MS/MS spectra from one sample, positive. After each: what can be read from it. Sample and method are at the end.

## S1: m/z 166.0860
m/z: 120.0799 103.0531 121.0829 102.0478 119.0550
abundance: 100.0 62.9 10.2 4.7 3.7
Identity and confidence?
C9H12NO2+; most likely C9H11NO2 as [M+H]+. No structure assigned. Retention time: 0.4 min.
Ranked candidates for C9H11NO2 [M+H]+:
  Phenylalanine, NC(Cc1ccccc1)C(=O)O (0.38)
  other (0.62)
Assigned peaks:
  120.0799: C8H10N+
  103.0531: C8H7+

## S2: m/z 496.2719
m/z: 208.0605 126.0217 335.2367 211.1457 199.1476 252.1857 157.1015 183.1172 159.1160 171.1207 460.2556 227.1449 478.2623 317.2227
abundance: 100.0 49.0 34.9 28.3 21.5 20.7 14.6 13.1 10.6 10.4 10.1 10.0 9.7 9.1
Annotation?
Composition C26H42NO6S+; not identified further. Retention time: 3.9 min.
Assigned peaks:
  478.2623: C26H40NO5S+
  460.2556: C26H38NO4S+
  317.2227: C24H29+
  211.1457: C16H19+
  208.0605: C10H10NO4+
  199.1476: C15H19+
  183.1172: C14H15+
  171.1207: C10H19S+
  159.1160: C12H15+
  157.1015: C12H13+
  126.0217: C2H8NO3S+

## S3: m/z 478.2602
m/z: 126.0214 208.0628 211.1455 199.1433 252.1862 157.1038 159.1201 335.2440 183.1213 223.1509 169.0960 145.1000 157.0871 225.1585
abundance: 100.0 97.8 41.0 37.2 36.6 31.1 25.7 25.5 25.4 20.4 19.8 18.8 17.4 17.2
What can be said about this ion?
C26H40NO5S+; most likely C26H43NO7S as [M+H-2H2O]+. No structure assigned. Retention time: 3.9 min.
Assigned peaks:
  211.1455: C16H19+
  208.0628: C7H14NO4S+
  183.1213: C11H19S+
  159.1201: C9H19S+
  157.1038: C9H17S+
  157.0871: C8H13O3+
  145.1000: C11H13+
  126.0214: C2H8NO3S+

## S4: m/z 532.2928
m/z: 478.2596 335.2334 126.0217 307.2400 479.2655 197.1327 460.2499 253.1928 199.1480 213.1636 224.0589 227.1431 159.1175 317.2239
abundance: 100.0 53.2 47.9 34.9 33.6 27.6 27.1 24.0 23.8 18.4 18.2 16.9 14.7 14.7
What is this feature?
Composition C26H46NO8S+; not identified further. Retention time: 4.0 min.
Assigned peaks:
  478.2596: C26H40NO5S+
  460.2499: C26H38NO4S+
  335.2334: C24H31O+
  317.2239: C24H29+
  307.2400: C23H31+
  253.1928: C19H25+
  227.1431: C16H19O+
  224.0589: C7H14NO5S+
  213.1636: C16H21+
  199.1480: C15H19+
  197.1327: C15H17+
  159.1175: C12H15+
  126.0217: C2H8NO3S+

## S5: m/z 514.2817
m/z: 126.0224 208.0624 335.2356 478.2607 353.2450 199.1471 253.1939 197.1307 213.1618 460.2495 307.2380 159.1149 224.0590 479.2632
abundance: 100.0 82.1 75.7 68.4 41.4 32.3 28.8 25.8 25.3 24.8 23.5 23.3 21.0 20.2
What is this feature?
Composition C26H44NO7S+; not identified further. Retention time: 4.0 min.
Assigned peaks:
  478.2607: C26H40NO5S+
  460.2495: C26H38NO4S+
  353.2450: C24H33O2+
  307.2380: C23H31+
  253.1939: C19H25+
  224.0590: C7H14NO5S+
  213.1618: C16H21+
  199.1471: C15H19+
  197.1307: C15H17+
  159.1149: C12H15+
  126.0224: C2H8NO3S+

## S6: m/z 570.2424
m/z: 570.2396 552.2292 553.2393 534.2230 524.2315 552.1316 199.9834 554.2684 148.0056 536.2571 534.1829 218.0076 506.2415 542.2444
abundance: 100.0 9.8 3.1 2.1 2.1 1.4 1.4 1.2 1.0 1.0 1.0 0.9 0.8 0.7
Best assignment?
Level 4: C28H33F2N7O2S | [M+H]+. Retention time: 4.0 min.
Assigned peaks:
  570.2396: C28H34F2N7O2S+ precursor
  552.2292: C28H32F2N7OS+
  542.2444: C27H34F2N7OS+
  536.2571: C28H32F2N7O2+
  534.2230: C28H30F2N7S+

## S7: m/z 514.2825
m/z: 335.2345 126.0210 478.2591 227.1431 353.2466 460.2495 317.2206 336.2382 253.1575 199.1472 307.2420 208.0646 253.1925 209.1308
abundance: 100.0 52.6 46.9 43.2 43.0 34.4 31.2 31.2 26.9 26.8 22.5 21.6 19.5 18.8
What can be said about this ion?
Composition C26H44NO7S+; not identified further. Class: Steroids and steroid derivatives. Retention time: 4.0 min.
Assigned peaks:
  478.2591: C26H40NO5S+
  460.2495: C26H38NO4S+
  335.2345: C24H31O+
  253.1925: C19H25+
  253.1575: C18H21O+
  227.1431: C16H19O+
  209.1308: C16H17+
  208.0646: C7H14NO4S+
  199.1472: C15H19+
  126.0210: C2H8NO3S+

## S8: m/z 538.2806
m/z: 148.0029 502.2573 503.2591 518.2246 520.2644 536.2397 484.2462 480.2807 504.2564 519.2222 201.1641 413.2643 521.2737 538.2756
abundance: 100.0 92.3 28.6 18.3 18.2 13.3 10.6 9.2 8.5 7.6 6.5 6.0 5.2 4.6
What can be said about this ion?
Composition C26H45NNaO7S+; not identified further. Retention time: 4.3 min.
Assigned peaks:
  538.2756: C26H45NNaO7S+ precursor
  520.2644: C26H43NNaO6S+
  480.2807: C26H42NO5S+
  201.1641: C15H21+

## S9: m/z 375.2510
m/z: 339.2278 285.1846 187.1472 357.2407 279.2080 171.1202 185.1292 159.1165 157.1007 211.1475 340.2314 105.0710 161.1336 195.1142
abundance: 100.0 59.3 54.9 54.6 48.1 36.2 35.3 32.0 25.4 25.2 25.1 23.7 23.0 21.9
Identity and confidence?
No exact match. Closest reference: 1beta-Hydroxycholic acid, CC(CCC(=O)O)C1CCC2C3C(O)CC4CC(O)CC(O)C4(C)C3CC(O)C12C ([M+H-2H2O]+ 389.2686), shifted by -14.0157 (-CH2). Ion formula C23H35O4+. The scaffold is a hypothesis. Retention time: 4.5 min.
Assigned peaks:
  357.2407: C23H33O3+
  339.2278: C23H31O2+
  285.1846: C19H25O2+
  211.1475: C16H19+
  195.1142: C15H15+
  187.1472: C14H19+
  159.1165: C12H15+
  157.1007: C12H13+
  105.0710: C8H9+

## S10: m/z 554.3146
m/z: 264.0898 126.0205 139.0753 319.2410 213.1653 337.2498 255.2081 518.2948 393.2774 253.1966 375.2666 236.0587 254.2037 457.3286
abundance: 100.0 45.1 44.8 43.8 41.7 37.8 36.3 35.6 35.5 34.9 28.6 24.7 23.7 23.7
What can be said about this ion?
Composition C29H48NO7S+; not identified further. Class: Steroids and steroid derivatives. Retention time: 4.6 min.
Assigned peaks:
  518.2948: C29H44NO5S+
  457.3286: C29H45O4+
  337.2498: C24H33O+
  319.2410: C21H35S+
  264.0898: C10H18NO5S+
  255.2081: C19H27+
  236.0587: C8H14NO5S+
  139.0753: C8H11O2+
  126.0205: C2H8NO3S+

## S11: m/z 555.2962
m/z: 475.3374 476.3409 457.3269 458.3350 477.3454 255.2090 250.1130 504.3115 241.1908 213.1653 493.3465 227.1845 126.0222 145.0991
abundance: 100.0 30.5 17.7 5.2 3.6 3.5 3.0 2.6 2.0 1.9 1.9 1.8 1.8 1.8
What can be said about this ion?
C27H48NaO8S+; most likely C27H48O8S as [M+Na]+. No structure assigned. Class: Steroids and steroid derivatives. Retention time: 4.8 min.
Assigned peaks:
  475.3374: C27H48NaO5+
  457.3269: C27H46NaO4+

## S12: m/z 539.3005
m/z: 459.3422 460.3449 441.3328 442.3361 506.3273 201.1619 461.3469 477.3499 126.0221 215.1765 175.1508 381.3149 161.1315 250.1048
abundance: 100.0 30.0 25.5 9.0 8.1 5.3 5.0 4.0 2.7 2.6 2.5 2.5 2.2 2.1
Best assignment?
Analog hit: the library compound | CC(CCCC(C)(O)COS(=O)(=O)O)C1CCC2C3C(O)CC4CC(O)CCC4(C)C3CC(O)C12C | [M+Na]+ | delta -15.9949 | -O. That gives C27H48O7S ([M+Na]+). Most simply one oxygen fewer (a deoxy form), position undetermined. The formula is firmer than the structure. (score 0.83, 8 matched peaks). Retention time: 5.4 min.
Assigned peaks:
  459.3422: C27H48NaO4+
  441.3328: C27H46NaO3+

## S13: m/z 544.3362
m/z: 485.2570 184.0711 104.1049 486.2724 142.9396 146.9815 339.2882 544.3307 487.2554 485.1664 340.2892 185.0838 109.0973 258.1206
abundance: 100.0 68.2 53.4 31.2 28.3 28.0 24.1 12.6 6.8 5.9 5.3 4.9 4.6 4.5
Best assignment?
C26H52NNaO7P+; most likely C26H52NO7P as [M+Na]+. No structure assigned. Class: Glycerophospholipids. Retention time: 6.1 min.
Assigned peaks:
  544.3307: C26H52NNaO7P+ precursor
  485.2570: C23H43NaO7P+
  258.1206: C10H22NNaO3P+
  146.9815: C2H5NaO4P+
  104.1049: C5H14NO+

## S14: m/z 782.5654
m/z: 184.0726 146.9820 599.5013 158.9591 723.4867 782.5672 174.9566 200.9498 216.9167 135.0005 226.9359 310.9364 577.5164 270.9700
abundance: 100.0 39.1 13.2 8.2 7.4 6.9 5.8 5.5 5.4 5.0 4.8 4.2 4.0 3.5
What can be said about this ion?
Composition C42H82NNaO8P+; not identified further. Class: Glycerophospholipids. Retention time: 8.6 min.
Assigned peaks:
  782.5672: C42H82NNaO8P+ precursor
  723.4867: C39H73NaO8P+

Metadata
Source given for the study: animalia
Acquired on: maXis
Preparation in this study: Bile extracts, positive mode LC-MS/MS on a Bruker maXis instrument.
Material: bile
Method: positive mode LC-MS/MS, maXis
Data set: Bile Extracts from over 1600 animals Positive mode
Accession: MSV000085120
